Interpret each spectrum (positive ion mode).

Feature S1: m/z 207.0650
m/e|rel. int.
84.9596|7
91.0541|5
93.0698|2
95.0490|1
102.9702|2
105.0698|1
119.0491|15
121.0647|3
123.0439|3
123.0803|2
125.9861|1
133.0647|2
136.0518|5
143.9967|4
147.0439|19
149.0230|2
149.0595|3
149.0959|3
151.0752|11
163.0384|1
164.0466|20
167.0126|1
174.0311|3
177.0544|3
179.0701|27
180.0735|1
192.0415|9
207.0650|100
Ion C11H11O4+, likely [M+H]+ of C11H10O4; structure open. Elutes at 4.7 min.
Assigned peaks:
  m/z 207.0650 C11H11O4+ precursor
  m/z 192.0415 C10H8O4+•
  m/z 179.0701 C10H11O3+
  m/z 177.0544 C10H9O3+
  m/z 174.0311 C10H6O3+•
  m/z 164.0466 C9H8O3+•
  m/z 163.0384 C9H7O3+
  m/z 151.0752 C9H11O2+
  m/z 149.0595 C9H9O2+
  m/z 149.0230 C8H5O3+
  m/z 147.0439 C9H7O2+
  m/z 136.0518 C8H8O2+•
  m/z 133.0647 C9H9O+
  m/z 123.0803 C8H11O+
  m/z 123.0439 C7H7O2+
  m/z 121.0647 C8H9O+
  m/z 119.0491 C8H7O+
  m/z 105.0698 C8H9+
  m/z 95.0490 C6H7O+
  m/z 93.0698 C7H9+
  m/z 91.0541 C7H7+

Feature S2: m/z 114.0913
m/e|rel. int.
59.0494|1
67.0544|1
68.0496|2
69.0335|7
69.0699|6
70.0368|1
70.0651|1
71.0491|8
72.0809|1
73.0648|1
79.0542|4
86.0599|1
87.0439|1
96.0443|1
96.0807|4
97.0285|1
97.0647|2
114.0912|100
The ion is C6H12NO+. Elutes at 4.7 min.
Assigned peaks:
  m/z 114.0912 C6H12NO+ precursor
  m/z 97.0647 C6H9O+
  m/z 96.0807 C6H10N+
  m/z 86.0599 C4H8NO+
  m/z 79.0542 C6H7+
  m/z 73.0648 C4H9O+
  m/z 72.0809 C4H10N+
  m/z 71.0491 C4H7O+
  m/z 70.0651 C4H8N+
  m/z 69.0699 C5H9+
  m/z 69.0335 C4H5O+
  m/z 68.0496 C4H6N+
  m/z 67.0544 C5H7+
  m/z 59.0494 C3H7O+

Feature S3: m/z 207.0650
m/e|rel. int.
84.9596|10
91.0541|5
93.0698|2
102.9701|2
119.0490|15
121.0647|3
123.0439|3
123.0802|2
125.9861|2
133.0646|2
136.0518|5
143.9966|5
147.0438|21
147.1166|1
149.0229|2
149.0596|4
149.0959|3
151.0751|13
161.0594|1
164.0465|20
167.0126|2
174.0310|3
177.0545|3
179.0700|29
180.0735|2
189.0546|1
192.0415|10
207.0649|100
Ion C11H11O4+, likely [M+H]+ of C11H10O4; structure open. Elutes at 4.5 min.
Assigned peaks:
  m/z 207.0649 C11H11O4+ precursor
  m/z 192.0415 C10H8O4+•
  m/z 189.0546 C11H9O3+
  m/z 179.0700 C10H11O3+
  m/z 177.0545 C10H9O3+
  m/z 164.0465 C9H8O3+•
  m/z 161.0594 C10H9O2+
  m/z 151.0751 C9H11O2+
  m/z 149.0596 C9H9O2+
  m/z 149.0229 C8H5O3+
  m/z 147.0438 C9H7O2+
  m/z 136.0518 C8H8O2+•
  m/z 133.0646 C9H9O+
  m/z 123.0802 C8H11O+
  m/z 123.0439 C7H7O2+
  m/z 121.0647 C8H9O+
  m/z 119.0490 C8H7O+
  m/z 93.0698 C7H9+
  m/z 91.0541 C7H7+

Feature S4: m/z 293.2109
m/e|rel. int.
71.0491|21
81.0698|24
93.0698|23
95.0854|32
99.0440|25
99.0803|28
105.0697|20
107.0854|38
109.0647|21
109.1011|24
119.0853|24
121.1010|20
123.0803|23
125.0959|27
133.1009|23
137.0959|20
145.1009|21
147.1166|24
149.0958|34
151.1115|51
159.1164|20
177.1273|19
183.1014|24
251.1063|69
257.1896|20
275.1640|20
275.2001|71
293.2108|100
The ion is C18H29O3+. Elutes at 4.6 min.
Assigned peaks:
  m/z 293.2108 C18H29O3+ precursor
  m/z 275.2001 C18H27O2+
  m/z 257.1896 C18H25O+
  m/z 183.1014 C10H15O3+
  m/z 177.1273 C12H17O+
  m/z 159.1164 C12H15+
  m/z 151.1115 C10H15O+
  m/z 149.0958 C10H13O+
  m/z 147.1166 C11H15+
  m/z 145.1009 C11H13+
  m/z 137.0959 C9H13O+
  m/z 133.1009 C10H13+
  m/z 125.0959 C8H13O+
  m/z 123.0803 C8H11O+
  m/z 121.1010 C9H13+
  m/z 119.0853 C9H11+
  m/z 109.1011 C8H13+
  m/z 109.0647 C7H9O+
  m/z 107.0854 C8H11+
  m/z 105.0697 C8H9+
  m/z 99.0803 C6H11O+
  m/z 99.0440 C5H7O2+
  m/z 95.0854 C7H11+
  m/z 93.0698 C7H9+
  m/z 81.0698 C6H9+
  m/z 71.0491 C4H7O+

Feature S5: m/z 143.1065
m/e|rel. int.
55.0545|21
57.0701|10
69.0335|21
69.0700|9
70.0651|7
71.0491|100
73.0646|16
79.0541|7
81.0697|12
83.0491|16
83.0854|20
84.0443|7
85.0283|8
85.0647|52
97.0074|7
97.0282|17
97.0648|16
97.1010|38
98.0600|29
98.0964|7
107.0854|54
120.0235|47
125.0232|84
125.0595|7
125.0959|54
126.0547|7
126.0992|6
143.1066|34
The ion is C8H15O2+. Elutes at 4.6 min.
Assigned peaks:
  m/z 143.1066 C8H15O2+ precursor
  m/z 125.0959 C8H13O+
  m/z 107.0854 C8H11+
  m/z 97.1010 C7H13+
  m/z 97.0648 C6H9O+
  m/z 85.0647 C5H9O+
  m/z 85.0283 C4H5O2+
  m/z 83.0854 C6H11+
  m/z 83.0491 C5H7O+
  m/z 81.0697 C6H9+
  m/z 79.0541 C6H7+
  m/z 73.0646 C4H9O+
  m/z 71.0491 C4H7O+
  m/z 69.0700 C5H9+
  m/z 69.0335 C4H5O+
  m/z 57.0701 C4H9+
  m/z 55.0545 C4H7+

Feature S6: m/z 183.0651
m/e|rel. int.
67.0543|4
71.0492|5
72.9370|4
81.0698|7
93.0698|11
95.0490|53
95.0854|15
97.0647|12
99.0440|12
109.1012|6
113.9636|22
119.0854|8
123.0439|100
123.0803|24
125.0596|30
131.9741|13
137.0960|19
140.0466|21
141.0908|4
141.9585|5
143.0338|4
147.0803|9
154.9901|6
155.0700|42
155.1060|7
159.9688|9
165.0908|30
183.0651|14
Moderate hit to Syringaldehyde, COc1cc(C=O)cc(OC)c1O; C9H10O4 as [M+H]+. The formula is firmer than the structure. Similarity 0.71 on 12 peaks. Elutes at 4.5 min.
Assigned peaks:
  m/z 183.0651 C9H11O4+ precursor
  m/z 155.0700 C8H11O3+
  m/z 140.0466 C7H8O3+•
  m/z 123.0439 C7H7O2+
  m/z 95.0490 C6H7O+
  m/z 67.0543 C5H7+

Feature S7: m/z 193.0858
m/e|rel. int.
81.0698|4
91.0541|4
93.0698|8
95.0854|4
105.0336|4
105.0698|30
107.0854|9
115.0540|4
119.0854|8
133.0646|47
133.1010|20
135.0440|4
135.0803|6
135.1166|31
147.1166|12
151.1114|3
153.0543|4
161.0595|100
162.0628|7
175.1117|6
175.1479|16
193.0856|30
The ion is C11H13O3+. Elutes at 4.6 min.
Assigned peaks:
  m/z 193.0856 C11H13O3+ precursor
  m/z 161.0595 C10H9O2+
  m/z 135.0803 C9H11O+
  m/z 135.0440 C8H7O2+
  m/z 133.0646 C9H9O+
  m/z 119.0854 C9H11+
  m/z 107.0854 C8H11+
  m/z 105.0698 C8H9+
  m/z 93.0698 C7H9+

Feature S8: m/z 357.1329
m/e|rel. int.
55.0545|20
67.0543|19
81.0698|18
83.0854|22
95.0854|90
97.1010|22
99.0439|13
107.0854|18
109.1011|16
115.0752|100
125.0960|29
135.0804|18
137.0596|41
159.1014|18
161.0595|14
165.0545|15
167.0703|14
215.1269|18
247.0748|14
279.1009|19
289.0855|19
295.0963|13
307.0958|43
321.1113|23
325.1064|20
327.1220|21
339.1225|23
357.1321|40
The ion is C20H21O6+. Elutes at 4.6 min.
Assigned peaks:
  m/z 357.1321 C20H21O6+ precursor
  m/z 339.1225 C20H19O5+
  m/z 327.1220 C19H19O5+
  m/z 325.1064 C19H17O5+
  m/z 321.1113 C20H17O4+
  m/z 307.0958 C19H15O4+
  m/z 295.0963 C18H15O4+
  m/z 289.0855 C19H13O3+
  m/z 279.1009 C18H15O3+
  m/z 247.0748 C17H11O2+
  m/z 167.0703 C9H11O3+
  m/z 165.0545 C9H9O3+
  m/z 161.0595 C10H9O2+
  m/z 159.1014 C8H15O3+
  m/z 137.0596 C8H9O2+
  m/z 135.0804 C9H11O+
  m/z 125.0960 C8H13O+
  m/z 115.0752 C6H11O2+
  m/z 109.1011 C8H13+
  m/z 107.0854 C8H11+
  m/z 99.0439 C5H7O2+
  m/z 97.1010 C7H13+
  m/z 95.0854 C7H11+
  m/z 83.0854 C6H11+
  m/z 81.0698 C6H9+
  m/z 67.0543 C5H7+
  m/z 55.0545 C4H7+

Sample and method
Source given for the study: built environment
Instrument: Q Exactive
Surface location: floor_addIfOfficeOrLab
Method: C18 positive ESI Q Exactive Plus
Material: metal surface swab
Extract: 50% ethanol
Setting: teaching building
Project: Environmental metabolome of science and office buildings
